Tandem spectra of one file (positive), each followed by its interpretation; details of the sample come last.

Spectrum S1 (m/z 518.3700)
  414.9196   58
  411.7526   57
  382.3034   136
  381.2993   254 "C23H41O4+"
  233.0485   51
  159.0654   999 "C7H11O4+"
  117.0547   61 "C5H9O3+"
  95.0855   106 "C7H11+"
  69.0703   54 "C5H9+"
  57.0340   52 "C3H5O+"
ID: Likely formula C27H48O8 ([M+NH4]+, ion C27H52NO8+). It comes off at 7.2 min.
Chance of each structure for C27H48O8 [M+NH4]+: 2,3-diacetyloxypropyl 12-acetyloxyoctadecanoate, CCCCCCC(CCCCCCCCCCC(=O)OCC(COC(C)=O)OC(C)=O)OC(C)=O 45% | 1,3-diacetyloxypropan-2-yl 12-acetyloxyoctadecanoate, CCCCCCC(CCCCCCCCCCC(=O)OC(COC(C)=O)COC(C)=O)OC(C)=O 7% | CCCCCCCC(CCCCCCCCCC(=O)OCC(COC(C)=O)OC(C)=O)OC(C)=O 6% | 2,3-diacetyloxypropyl 9-acetyloxyoctadecanoate, CCCCCCCCCC(CCCCCCCC(=O)OCC(COC(C)=O)OC(C)=O)OC(C)=O 4% | 1,3-diacetyloxypropan-2-yl 10-acetyloxyoctadecanoate, CCCCCCCCC(CCCCCCCCC(=O)OC(COC(C)=O)COC(C)=O)OC(C)=O 3% | none of these 35%

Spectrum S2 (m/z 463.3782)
  428.3639   189
  427.3568   111 "C29H47O2+"
  367.8641   71
  205.1230   109 "C13H17O2+"
  165.0912   999 "C10H13O2+"
  149.0965   79 "C10H13O+"
  97.1011   79 "C7H13+"
  90.9767   97
  83.0858   90 "C6H11+"
  69.0703   138 "C5H9+"
ID: Likely formula C29H50O4 ([M+H]+, ion C29H51O4+). It comes off at 6.8 min.
Chance of each structure for C29H50O4 [M+H]+: Cc1c(C)c2c(c(C)c1O)CCC(C)(CCCC(C)CCCC(C)(O)CCCC(C)(C)O)O2 45% | Cc1c(C)c2c(c(C)c1O)CCC(C)(CCCC(C)CC(O)CC(C)CCCC(C)(C)O)O2 7% | CC1=C(C)C(=O)C(CCC(C)(O)CCCC(C)CCCC(C)CCCC(C)CO)=C(C)C1=O 4% | none of these 44%

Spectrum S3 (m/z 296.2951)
  296.2950   999 "C19H38NO+ (precursor)"
  254.2845   377 "C17H36N+"
  111.1171   192 "C8H15+"
  97.1014   272 "C7H13+"
  90.9767   151
  83.0857   362 "C6H11+"
  71.0859   166 "C5H11+"
  69.0703   400 "C5H9+"
  60.0449   216 "C2H6NO+"
  57.0704   227 "C4H9+"
ID: The ion is C19H38NO+. It comes off at 8.3 min.

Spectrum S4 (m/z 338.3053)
  303.7968   79
  280.2723   317
  279.2685   999 "C19H35O+"
  121.8901   80
  97.1014   77 "C7H13+"
  93.0701   150 "C7H9+"
  82.9451   87
  69.0704   87 "C5H9+"
  60.0448   450 "C2H6NO+"
  57.0705   141 "C4H9+"
ID: The ion is C21H40NO2+. It comes off at 6.3 min.

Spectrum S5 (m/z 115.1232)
  98.0965   193 "C6H12N+"
  98.0601   134
  97.0761   719
  73.0763   863 "C3H9N2+"
  72.0811   855 "C4H10N+"
  71.0607   154 "C3H7N2+"
  70.0655   999 "C4H8N+"
  59.0609   146 "C2H7N2+"
  58.0656   168 "C3H8N+"
  56.0500   358 "C3H6N+"
ID: Likely formula C6H14N2 ([M+H]+, ion C6H15N2+). It comes off at 7.8 min.

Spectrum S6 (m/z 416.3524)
  416.3528   999 "C27H46NO2+ (precursor)"
  370.3480   165 "C26H44N+"
  195.1215   80
  194.1180   335 "C11H16NO2+"
  138.0556   215 "C7H8NO2+"
  120.0892   115
  119.0857   289 "C9H11+"
  95.0856   83 "C7H11+"
  80.0498   133 "C5H6N+"
  69.0704   89 "C5H9+"
ID: Likely formula C27H45NO2 ([M+H]+, ion C27H46NO2+). It comes off at 7.6 min.

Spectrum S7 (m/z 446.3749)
  429.3689   277
  428.3652   830 "C27H46N3O+"
  205.1230   152 "C13H17O2+"
  189.0915   47 "C12H13O2+"
  166.0945   146
  165.0913   999 "C10H13O2+"
  164.0835   374 "C10H12O2+•"
  119.0859   113 "C9H11+"
  83.0859   70 "C6H11+"
  69.0704   64 "C5H9+"
ID: Level 4: C27H47N3O2 | [M+H]+. It comes off at 7.3 min.

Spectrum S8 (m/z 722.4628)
  437.3410   171 "C30H45O2+"
  419.3309   247 "C30H43O+"
  229.1588   189 "C16H21O+"
  211.1485   309 "C16H19+"
  197.1330   176 "C15H17+"
  183.1172   137 "C14H15+"
  171.1169   107 "C13H15+"
  131.0495   999 "C9H7O+"
  119.0858   150 "C9H11+"
  95.0856   111 "C7H11+"
ID: Likely formula C43H60O8 ([M+NH4]+, ion C43H64NO8+). Likely class: Prenol lipids. It comes off at 6.8 min.

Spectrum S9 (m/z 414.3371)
  414.3387   60 "C27H44NO2+ (precursor)"
  346.2411   55
  345.2375   67
  226.9516   77
  194.1180   83 "C11H16NO2+"
  158.9642   127
  135.0808   114 "C9H11O+"
  120.0891   53
  119.0858   999 "C9H11+"
  90.9766   242
ID: The ion is C27H44NO2+. It comes off at 6.7 min.

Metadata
Species: Homo sapiens
MS platform: Q Exactive
Study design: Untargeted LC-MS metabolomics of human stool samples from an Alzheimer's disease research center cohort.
Material: stool
Data set: U19 Stanford ADRC Samples
Tags: metabolomics, stool samples
MassIVE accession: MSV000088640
